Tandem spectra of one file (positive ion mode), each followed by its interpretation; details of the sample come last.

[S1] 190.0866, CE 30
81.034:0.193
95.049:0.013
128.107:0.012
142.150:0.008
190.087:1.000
Composition C11H12NO2+; not identified further. May be an in-source fragment. tR 246 s.
Peak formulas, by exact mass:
m/z 81.034 C5H5O+
m/z 95.049 C6H7O+ (C5H5NO lost)
m/z 190.087 C11H12NO2+ (precursor)

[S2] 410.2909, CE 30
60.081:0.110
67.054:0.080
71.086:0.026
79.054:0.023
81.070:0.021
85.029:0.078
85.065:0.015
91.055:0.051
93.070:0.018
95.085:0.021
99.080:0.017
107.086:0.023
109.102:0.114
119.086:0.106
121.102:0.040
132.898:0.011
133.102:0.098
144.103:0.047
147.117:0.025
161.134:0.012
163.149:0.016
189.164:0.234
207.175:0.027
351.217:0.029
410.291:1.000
Composition C23H40NO5+; not identified further. tR 247 s.
Peak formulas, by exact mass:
m/z 60.081 C3H10N+
m/z 67.054 C5H7+
m/z 71.086 C5H11+
m/z 79.054 C6H7+
m/z 81.070 C6H9+
m/z 85.029 C4H5O2+
m/z 85.065 C5H9O+
m/z 91.055 C7H7+
m/z 93.070 C7H9+
m/z 95.085 C7H11+
m/z 99.080 C6H11O+
m/z 107.086 C8H11+
m/z 109.102 C8H13+
m/z 119.086 C9H11+
m/z 121.102 C9H13+
m/z 133.102 C10H13+
m/z 144.103 C7H14NO2+
m/z 147.117 C11H15+
m/z 161.134 C12H17+
m/z 163.149 C12H19+
m/z 189.164 C14H21+
m/z 207.175 C14H23O+
m/z 351.217 C20H31O5+ (C3H9N lost)
m/z 410.291 C23H40NO5+ (precursor)

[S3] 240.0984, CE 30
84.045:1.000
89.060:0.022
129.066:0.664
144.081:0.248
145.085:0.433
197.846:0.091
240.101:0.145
Composition C10H14N3O4+; not identified further. tR 251 s.
Peak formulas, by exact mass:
m/z 84.045 C4H6NO+
m/z 129.066 C5H9N2O2+
m/z 240.101 C10H14N3O4+ (precursor)

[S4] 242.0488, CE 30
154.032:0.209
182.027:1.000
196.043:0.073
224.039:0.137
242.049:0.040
Likely formula C10H11NO4S ([M+H]+, ion C10H12NO4S+). tR 258 s.
Candidates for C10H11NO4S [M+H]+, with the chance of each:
2-(5-acetamido-2-hydroxyphenyl)sulfanylacetic acid, CC(=O)Nc1ccc(O)c(SCC(=O)O)c1: 0.50
something else: 0.50
Peak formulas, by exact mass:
m/z 154.032 C7H8NOS+ (C3H4O3 lost)
m/z 182.027 C8H8NO2S+ (C2H4O2 lost)
m/z 196.043 C9H10NO2S+ (CH2O2 lost)
m/z 224.039 C10H10NO3S+ (H2O lost)
m/z 242.049 C10H12NO4S+ (precursor)

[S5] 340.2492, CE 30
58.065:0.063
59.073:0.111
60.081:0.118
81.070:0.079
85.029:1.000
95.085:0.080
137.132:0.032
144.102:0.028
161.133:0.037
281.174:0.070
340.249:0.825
Fragments are those of a acylcarnitine. Mass fits CAR 12:2, C19H33NO4, as [M+H]+. tR 262 s.
Peak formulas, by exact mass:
m/z 58.065 C3H8N+
m/z 60.081 C3H10N+
m/z 81.070 C6H9+
m/z 85.029 C4H5O2+
m/z 95.085 C7H11+
m/z 340.249 C19H34NO4+ (precursor)

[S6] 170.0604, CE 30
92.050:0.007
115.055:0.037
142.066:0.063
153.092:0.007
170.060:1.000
Composition C11H8NO+; not identified further. May be an in-source fragment. tR 269 s.
Peak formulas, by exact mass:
m/z 115.055 C9H7+ (C2HNO lost)
m/z 142.066 C10H8N+ (CO lost)
m/z 170.060 C11H8NO+ (precursor)

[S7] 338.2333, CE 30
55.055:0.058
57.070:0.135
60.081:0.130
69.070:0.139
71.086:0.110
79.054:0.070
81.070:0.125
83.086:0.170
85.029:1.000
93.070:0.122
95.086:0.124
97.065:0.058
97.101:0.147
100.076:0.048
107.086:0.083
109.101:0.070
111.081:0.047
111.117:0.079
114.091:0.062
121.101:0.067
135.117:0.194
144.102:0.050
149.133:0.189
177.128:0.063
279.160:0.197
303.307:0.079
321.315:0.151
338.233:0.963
Fragments are those of a acylcarnitine. Mass fits CAR 12:3, C19H31NO4, as [M+H]+. tR 270 s.
Peak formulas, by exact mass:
m/z 55.055 C4H7+
m/z 57.070 C4H9+
m/z 60.081 C3H10N+
m/z 69.070 C5H9+
m/z 71.086 C5H11+
m/z 79.054 C6H7+
m/z 81.070 C6H9+
m/z 83.086 C6H11+
m/z 85.029 C4H5O2+
m/z 93.070 C7H9+
m/z 95.086 C7H11+
m/z 97.065 C6H9O+
m/z 97.101 C7H13+
m/z 100.076 C5H10NO+
m/z 107.086 C8H11+
m/z 109.101 C8H13+
m/z 111.081 C7H11O+
m/z 111.117 C8H15+
m/z 114.091 C6H12NO+
m/z 121.101 C9H13+
m/z 135.117 C10H15+
m/z 144.102 C7H14NO2+
m/z 149.133 C11H17+
m/z 177.128 C12H17O+
m/z 279.160 C16H23O4+ (C3H9N lost)
m/z 338.233 C19H32NO4+ (precursor)

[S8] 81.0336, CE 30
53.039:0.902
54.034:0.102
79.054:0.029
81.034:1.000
Composition C5H5O+; not identified further. tR 271 s.
Candidates, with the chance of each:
cyclopent-2-yn-1-one, O=C1C#CCC1 as [M+H]+: 0.06
Furfuryl alcohol, OCc1ccco1 as [M+H-H2O]+: 0.05
something else: 0.89
Peak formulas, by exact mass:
m/z 53.039 C4H5+ (CO lost)
m/z 81.034 C5H5O+ (precursor)

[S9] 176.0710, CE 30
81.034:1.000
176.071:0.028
Composition C10H10NO2+; not identified further. tR 272 s.
Peak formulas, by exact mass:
m/z 81.034 C5H5O+ (C5H5NO lost)
m/z 176.071 C10H10NO2+ (precursor)

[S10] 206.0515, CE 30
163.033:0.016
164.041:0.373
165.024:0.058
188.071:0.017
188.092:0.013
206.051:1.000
No confident match or formula. tR 275 s.

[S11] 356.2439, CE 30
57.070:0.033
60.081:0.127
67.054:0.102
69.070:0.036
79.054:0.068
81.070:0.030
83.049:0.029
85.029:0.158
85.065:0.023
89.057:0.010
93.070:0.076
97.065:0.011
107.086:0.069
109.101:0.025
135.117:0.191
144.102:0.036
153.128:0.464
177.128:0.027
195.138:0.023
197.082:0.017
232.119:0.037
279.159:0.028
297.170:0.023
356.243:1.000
Composition C19H34NO5+; not identified further. tR 279 s.
Peak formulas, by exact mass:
m/z 57.070 C4H9+
m/z 60.081 C3H10N+
m/z 67.054 C5H7+
m/z 69.070 C5H9+
m/z 79.054 C6H7+
m/z 81.070 C6H9+
m/z 83.049 C5H7O+
m/z 85.029 C4H5O2+
m/z 85.065 C5H9O+
m/z 93.070 C7H9+
m/z 107.086 C8H11+
m/z 109.101 C8H13+
m/z 135.117 C10H15+
m/z 144.102 C7H14NO2+
m/z 153.128 C10H17O+
m/z 177.128 C12H17O+
m/z 195.138 C12H19O2+
m/z 232.119 C10H18NO5+
m/z 279.159 C16H23O4+ (C3H11NO lost)
m/z 297.170 C16H25O5+ (C3H9N lost)
m/z 356.243 C19H34NO5+ (precursor)

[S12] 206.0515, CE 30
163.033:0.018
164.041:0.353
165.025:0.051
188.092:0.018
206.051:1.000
Not annotated. tR 282 s.

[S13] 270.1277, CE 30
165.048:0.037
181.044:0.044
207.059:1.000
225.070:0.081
Formula only (level 4): C12H19N3O2S, [M+H]+. tR 284 s.
Peak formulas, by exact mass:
m/z 181.044 C8H9N2OS+ (C4H11NO lost)
m/z 207.059 C10H11N2OS+ (C2H9NO lost)
m/z 225.070 C10H13N2O2S+ (C2H7N lost)

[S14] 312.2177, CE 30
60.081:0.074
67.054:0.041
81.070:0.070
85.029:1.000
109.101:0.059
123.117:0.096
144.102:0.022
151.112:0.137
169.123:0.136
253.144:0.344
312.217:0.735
Lipid: CAR 10:2 (C17H29NO4, [M+H]+). Double-bond position and branching are not determined. tR 284 s.
Peak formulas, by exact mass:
m/z 60.081 C3H10N+
m/z 67.054 C5H7+
m/z 81.070 C6H9+
m/z 85.029 C4H5O2+
m/z 109.101 C8H13+
m/z 123.117 C9H15+
m/z 151.112 C10H15O+
m/z 169.123 C10H17O2+
m/z 253.144 C14H21O4+ (C3H9N lost)
m/z 312.217 C17H30NO4+ (precursor)

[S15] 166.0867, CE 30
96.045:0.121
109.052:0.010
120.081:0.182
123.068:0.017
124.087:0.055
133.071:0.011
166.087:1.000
Likely formula C9H11NO2 ([M+H]+, ion C9H12NO2+). tR 285 s.
Candidates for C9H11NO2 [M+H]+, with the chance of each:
Phenylalanine, NC(Cc1ccccc1)C(=O)O: 0.24
something else: 0.76
Peak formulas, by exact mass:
m/z 96.045 C5H6NO+ (C4H6O lost)
m/z 120.081 C8H10N+ (CH2O2 lost)
m/z 166.087 C9H12NO2+ (precursor)

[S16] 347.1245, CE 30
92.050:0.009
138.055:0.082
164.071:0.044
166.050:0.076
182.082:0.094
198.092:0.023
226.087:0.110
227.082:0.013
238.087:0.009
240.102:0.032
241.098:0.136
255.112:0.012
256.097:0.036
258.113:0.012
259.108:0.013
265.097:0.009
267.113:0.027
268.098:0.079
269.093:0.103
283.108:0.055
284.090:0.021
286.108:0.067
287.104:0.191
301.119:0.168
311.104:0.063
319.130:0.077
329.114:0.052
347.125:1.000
Likely formula C17H18N2O6 ([M+H]+, ion C17H19N2O6+). tR 288 s.
Peak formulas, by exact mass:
m/z 92.050 C6H6N+
m/z 138.055 C7H8NO2+
m/z 164.071 C9H10NO2+
m/z 166.050 C8H8NO3+
m/z 182.082 C9H12NO3+
m/z 198.092 C13H12NO+
m/z 226.087 C14H12NO2+
m/z 227.082 C13H11N2O2+
m/z 238.087 C15H12NO2+
m/z 240.102 C15H14NO2+
m/z 241.098 C14H13N2O2+
m/z 256.097 C15H14NO3+ (C2H5NO3 lost)
m/z 258.113 C15H16NO3+ (C2H3NO3 lost)
m/z 259.108 C14H15N2O3+ (C3H4O3 lost)
m/z 265.097 C16H13N2O2+ (CH6O4 lost)
m/z 267.113 C16H15N2O2+ (CH4O4 lost)
m/z 268.098 C16H14NO3+ (CH5NO3 lost)
m/z 269.093 C15H13N2O3+ (C2H6O3 lost)
m/z 283.108 C16H15N2O3+ (CH2O2 + H2O lost)
m/z 286.108 C16H16NO4+ (CH3NO2 lost)
m/z 287.104 C15H15N2O4+ (C2H4O2 lost)
m/z 301.119 C16H17N2O4+ (CH2O2 lost)
m/z 311.104 C17H15N2O4+ (2 H2O lost)
m/z 319.130 C16H19N2O5+ (CO lost)
m/z 329.114 C17H17N2O5+ (H2O lost)
m/z 347.125 C17H19N2O6+ (precursor)

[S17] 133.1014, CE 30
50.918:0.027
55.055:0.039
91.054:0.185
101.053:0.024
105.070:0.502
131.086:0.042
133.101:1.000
Composition C10H13+; not identified further. tR 298 s.
Peak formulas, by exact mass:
m/z 55.055 C4H7+ (C6H6 lost)
m/z 91.054 C7H7+ (C3H6 lost)
m/z 105.070 C8H9+ (C2H4 lost)
m/z 133.101 C10H13+ (precursor)

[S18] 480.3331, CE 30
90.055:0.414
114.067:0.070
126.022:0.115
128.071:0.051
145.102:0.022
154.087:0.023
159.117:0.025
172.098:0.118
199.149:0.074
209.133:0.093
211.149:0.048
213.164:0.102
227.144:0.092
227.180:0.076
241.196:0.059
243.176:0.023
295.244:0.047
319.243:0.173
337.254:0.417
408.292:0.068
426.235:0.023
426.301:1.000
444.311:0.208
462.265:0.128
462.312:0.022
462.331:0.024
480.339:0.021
[M+H]+, C27H45NO6, CC(NC(=O)CCC(C)C1CCC2C3C(O)CC4CC(O)CCC4(C)C3CC(O)C12C)C(=O)O, Ala-CA [level 2] Could also be Cholylsarcosine (CC(CCC(=O)N(C)CC(=O)O)C1CCC2C3C(O)CC4CC(O)CCC4(C)C3CC(O)C12C). tR 305 s.
Peak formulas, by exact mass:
m/z 90.055 C3H8NO2+
m/z 145.102 C11H13+
m/z 159.117 C12H15+
m/z 172.098 C8H14NO3+
m/z 199.149 C15H19+
m/z 209.133 C16H17+
m/z 211.149 C16H19+
m/z 213.164 C16H21+
m/z 227.144 C16H19O+
m/z 227.180 C17H23+
m/z 241.196 C18H25+
m/z 243.176 C17H23O+
m/z 319.243 C24H31+
m/z 337.254 C24H33O+
m/z 426.301 C27H40NO3+ (3 H2O lost)
m/z 444.311 C27H42NO4+ (2 H2O lost)
m/z 480.339 C27H46NO6+ (precursor)

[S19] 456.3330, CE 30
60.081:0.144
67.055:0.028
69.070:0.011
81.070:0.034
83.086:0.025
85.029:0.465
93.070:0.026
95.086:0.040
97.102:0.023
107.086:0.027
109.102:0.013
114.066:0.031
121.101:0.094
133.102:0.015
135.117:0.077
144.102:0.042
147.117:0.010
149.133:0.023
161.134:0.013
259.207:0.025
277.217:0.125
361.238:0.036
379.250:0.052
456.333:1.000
Level 3: CAR 18:2;O2 | C25H45NO6 | [M+H]+. tR 305 s.
Peak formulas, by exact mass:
m/z 60.081 C3H10N+
m/z 67.055 C5H7+
m/z 81.070 C6H9+
m/z 83.086 C6H11+
m/z 85.029 C4H5O2+
m/z 93.070 C7H9+
m/z 95.086 C7H11+
m/z 97.102 C7H13+
m/z 107.086 C8H11+
m/z 121.101 C9H13+
m/z 135.117 C10H15+
m/z 144.102 C7H14NO2+
m/z 149.133 C11H17+
m/z 277.217 C18H29O2+
m/z 361.238 C22H33O4+ (C3H13NO2 lost)
m/z 456.333 C25H46NO6+ (precursor)

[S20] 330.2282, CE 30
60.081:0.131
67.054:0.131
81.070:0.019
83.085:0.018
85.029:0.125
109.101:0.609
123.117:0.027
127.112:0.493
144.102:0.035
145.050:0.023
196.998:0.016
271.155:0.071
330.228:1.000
Likely formula C17H31NO5 ([M+H]+, ion C17H32NO5+). tR 310 s.
Peak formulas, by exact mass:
m/z 60.081 C3H10N+
m/z 67.054 C5H7+
m/z 85.029 C4H5O2+
m/z 109.101 C8H13+
m/z 123.117 C9H15+
m/z 127.112 C8H15O+
m/z 144.102 C7H14NO2+
m/z 271.155 C14H23O5+ (C3H9N lost)
m/z 330.228 C17H32NO5+ (precursor)

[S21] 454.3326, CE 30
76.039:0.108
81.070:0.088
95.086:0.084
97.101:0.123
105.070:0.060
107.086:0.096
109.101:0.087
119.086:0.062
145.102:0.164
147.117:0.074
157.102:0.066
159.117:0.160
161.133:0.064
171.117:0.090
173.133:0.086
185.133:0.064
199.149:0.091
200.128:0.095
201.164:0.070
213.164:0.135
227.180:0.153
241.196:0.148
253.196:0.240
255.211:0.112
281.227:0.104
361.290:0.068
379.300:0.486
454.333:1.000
Composition C29H44NO3+; not identified further. tR 310 s.
Peak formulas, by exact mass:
m/z 76.039 C2H6NO2+
m/z 81.070 C6H9+
m/z 95.086 C7H11+
m/z 97.101 C7H13+
m/z 105.070 C8H9+
m/z 107.086 C8H11+
m/z 109.101 C8H13+
m/z 119.086 C9H11+
m/z 145.102 C11H13+
m/z 147.117 C11H15+
m/z 157.102 C12H13+
m/z 159.117 C12H15+
m/z 161.133 C12H17+
m/z 171.117 C13H15+
m/z 173.133 C13H17+
m/z 185.133 C14H17+
m/z 199.149 C15H19+
m/z 200.128 C10H18NO3+
m/z 201.164 C15H21+
m/z 213.164 C16H21+
m/z 227.180 C17H23+
m/z 241.196 C18H25+
m/z 253.196 C19H25+
m/z 255.211 C19H27+
m/z 281.227 C21H29+
m/z 361.290 C27H37+ (C2H7NO3 lost)
m/z 379.300 C27H39O+ (C2H5NO2 lost)
m/z 454.333 C29H44NO3+ (precursor)

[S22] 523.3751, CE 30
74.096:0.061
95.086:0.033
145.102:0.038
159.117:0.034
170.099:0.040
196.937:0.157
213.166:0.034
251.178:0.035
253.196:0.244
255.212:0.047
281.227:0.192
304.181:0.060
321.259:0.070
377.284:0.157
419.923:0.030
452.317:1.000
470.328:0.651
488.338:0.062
Likely formula C29H47NO6 ([M+NH4]+, ion C29H51N2O6+). Class: Steroids and steroid derivatives. tR 312 s.
Peak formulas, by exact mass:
m/z 74.096 C4H12N+
m/z 253.196 C19H25+
m/z 255.212 C19H27+
m/z 281.227 C21H29+
m/z 377.284 C27H37O+
m/z 452.317 C29H42NO3+ (H9NO3 lost)
m/z 470.328 C29H44NO4+ (2 H2O + NH3 lost)
m/z 488.338 C29H46NO5+ (H2O + NH3 lost)

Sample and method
Sample origin: Homo sapiens
MS platform: Thermo Q Exactive Plus Orbitrap
Sample metadata: method: HILIC, positive mode; time: time point 10; material: jejunum lumen supernatant; factor: Time point 10
Title: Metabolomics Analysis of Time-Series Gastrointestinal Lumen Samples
